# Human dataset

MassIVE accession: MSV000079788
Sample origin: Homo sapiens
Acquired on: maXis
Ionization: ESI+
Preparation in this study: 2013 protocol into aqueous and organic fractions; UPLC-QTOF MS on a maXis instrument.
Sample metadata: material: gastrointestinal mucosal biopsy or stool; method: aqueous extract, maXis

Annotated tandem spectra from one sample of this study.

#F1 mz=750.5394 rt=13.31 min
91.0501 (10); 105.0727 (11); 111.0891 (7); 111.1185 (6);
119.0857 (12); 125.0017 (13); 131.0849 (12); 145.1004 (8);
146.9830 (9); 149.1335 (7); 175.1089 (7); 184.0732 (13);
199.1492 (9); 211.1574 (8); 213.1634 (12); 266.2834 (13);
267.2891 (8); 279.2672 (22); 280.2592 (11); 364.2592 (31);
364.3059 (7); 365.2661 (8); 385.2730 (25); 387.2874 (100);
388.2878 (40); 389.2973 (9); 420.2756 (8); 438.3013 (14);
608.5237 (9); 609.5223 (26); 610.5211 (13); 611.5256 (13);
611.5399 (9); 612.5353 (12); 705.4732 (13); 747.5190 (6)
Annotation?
Composition C43H77NO7P+; not identified further. Likely class: Glycerophospholipids. Confidence 0.98.

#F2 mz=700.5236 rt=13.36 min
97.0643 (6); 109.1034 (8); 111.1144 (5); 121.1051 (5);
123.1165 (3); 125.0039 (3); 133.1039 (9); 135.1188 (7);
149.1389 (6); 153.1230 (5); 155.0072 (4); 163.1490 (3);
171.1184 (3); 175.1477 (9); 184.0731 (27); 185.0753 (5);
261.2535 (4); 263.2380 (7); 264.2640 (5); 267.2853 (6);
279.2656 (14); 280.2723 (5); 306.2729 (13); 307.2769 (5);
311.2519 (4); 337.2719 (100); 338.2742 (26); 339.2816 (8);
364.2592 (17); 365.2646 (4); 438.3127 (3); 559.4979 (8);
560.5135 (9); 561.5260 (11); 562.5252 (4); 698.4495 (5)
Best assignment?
Composition C39H75NO7P+; not identified further. Likely class: Glycerophospholipids. Confidence 1.00.

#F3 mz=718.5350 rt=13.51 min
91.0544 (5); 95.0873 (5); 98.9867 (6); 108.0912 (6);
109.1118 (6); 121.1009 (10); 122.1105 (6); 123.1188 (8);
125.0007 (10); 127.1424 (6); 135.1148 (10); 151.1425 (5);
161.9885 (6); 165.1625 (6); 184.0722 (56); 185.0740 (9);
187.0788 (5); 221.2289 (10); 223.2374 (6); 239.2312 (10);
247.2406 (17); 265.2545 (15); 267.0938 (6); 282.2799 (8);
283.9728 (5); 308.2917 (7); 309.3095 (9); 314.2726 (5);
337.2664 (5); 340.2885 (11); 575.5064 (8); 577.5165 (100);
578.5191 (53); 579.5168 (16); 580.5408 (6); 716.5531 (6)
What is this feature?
Composition C39H77NO8P+; not identified further. Likely class: Glycerophospholipids. Confidence 0.99.

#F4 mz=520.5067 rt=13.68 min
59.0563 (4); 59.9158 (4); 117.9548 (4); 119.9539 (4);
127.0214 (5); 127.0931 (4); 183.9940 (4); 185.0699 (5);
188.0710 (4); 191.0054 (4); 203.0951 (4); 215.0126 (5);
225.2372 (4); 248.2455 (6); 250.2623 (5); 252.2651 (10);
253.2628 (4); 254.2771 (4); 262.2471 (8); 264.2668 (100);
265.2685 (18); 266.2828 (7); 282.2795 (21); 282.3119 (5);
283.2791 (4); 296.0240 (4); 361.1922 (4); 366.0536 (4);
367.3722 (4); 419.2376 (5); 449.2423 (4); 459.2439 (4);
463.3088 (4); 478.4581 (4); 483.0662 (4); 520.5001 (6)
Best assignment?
Level 3: Cer 18:1;O2/16:0 | C34H67NO3 | [M+H-H2O]+. Double-bond positions are not determined.

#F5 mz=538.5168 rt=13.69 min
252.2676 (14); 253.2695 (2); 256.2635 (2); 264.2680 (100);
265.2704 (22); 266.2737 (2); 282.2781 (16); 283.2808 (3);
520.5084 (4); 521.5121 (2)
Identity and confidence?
Fragments are those of a ceramide. Mass fits Cer 18:1;O2/16:0, C34H67NO3, as [M+H]+. Double-bond positions are not determined.

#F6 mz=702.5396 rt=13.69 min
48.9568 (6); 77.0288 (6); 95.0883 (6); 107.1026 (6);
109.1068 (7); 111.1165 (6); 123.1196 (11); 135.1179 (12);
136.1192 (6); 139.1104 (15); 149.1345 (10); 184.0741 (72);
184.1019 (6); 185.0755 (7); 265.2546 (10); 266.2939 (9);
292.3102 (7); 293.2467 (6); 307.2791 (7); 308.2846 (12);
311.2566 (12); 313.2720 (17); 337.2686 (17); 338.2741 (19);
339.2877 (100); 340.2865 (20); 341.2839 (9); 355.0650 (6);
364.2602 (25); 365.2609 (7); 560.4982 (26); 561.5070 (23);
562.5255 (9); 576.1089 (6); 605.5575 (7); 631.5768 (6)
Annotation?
Composition C39H77NO7P+; not identified further. Likely class: Glycerophospholipids. Confidence 0.99.

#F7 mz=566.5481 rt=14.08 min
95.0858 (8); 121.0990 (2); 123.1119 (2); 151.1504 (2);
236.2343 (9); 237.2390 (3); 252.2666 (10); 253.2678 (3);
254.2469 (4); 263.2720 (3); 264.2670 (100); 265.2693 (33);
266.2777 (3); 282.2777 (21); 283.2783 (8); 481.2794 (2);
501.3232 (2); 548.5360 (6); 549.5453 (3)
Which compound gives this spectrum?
Level 3: Cer 18:1;O2/18:0 | C36H71NO3 | [M+H]+.

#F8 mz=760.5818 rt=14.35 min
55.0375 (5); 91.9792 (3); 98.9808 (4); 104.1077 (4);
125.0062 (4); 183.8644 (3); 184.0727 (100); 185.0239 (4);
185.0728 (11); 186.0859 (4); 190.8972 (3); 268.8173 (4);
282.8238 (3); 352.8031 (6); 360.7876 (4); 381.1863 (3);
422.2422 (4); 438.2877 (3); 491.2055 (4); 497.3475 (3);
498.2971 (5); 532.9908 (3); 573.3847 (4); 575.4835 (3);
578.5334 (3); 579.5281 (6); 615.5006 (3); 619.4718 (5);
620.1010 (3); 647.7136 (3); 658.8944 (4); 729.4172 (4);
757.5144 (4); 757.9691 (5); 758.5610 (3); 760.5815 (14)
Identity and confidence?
PC 34:1, C42H82NO8P, [M+H]+; phosphatidylcholine by its class-specific fragments. Only the total of carbons and double bonds is known.

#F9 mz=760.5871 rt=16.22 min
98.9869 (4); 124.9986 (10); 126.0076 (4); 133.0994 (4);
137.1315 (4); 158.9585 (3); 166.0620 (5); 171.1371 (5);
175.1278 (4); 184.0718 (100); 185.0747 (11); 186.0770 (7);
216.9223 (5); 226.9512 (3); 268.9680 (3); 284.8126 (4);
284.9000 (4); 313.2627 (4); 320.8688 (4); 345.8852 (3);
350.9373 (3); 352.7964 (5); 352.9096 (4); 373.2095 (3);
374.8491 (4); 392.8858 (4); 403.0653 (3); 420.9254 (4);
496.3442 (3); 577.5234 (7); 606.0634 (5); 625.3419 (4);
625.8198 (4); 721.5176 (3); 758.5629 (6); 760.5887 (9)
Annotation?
Fragments are those of a phosphatidylcholine. Mass fits PC 34:1, C42H82NO8P, as [M+H]+.

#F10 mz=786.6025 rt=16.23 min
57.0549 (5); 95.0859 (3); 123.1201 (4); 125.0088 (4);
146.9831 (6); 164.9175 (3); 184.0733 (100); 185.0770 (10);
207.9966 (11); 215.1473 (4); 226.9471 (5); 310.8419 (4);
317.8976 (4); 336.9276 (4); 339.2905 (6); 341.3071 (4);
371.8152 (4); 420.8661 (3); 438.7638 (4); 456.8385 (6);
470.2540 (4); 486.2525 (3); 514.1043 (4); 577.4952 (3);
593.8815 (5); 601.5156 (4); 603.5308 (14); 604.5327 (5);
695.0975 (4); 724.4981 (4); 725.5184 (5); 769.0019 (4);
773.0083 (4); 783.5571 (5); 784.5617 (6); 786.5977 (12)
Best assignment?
Composition C44H85NO8P+; not identified further. Likely class: Glycerophospholipids. Confidence 0.91.
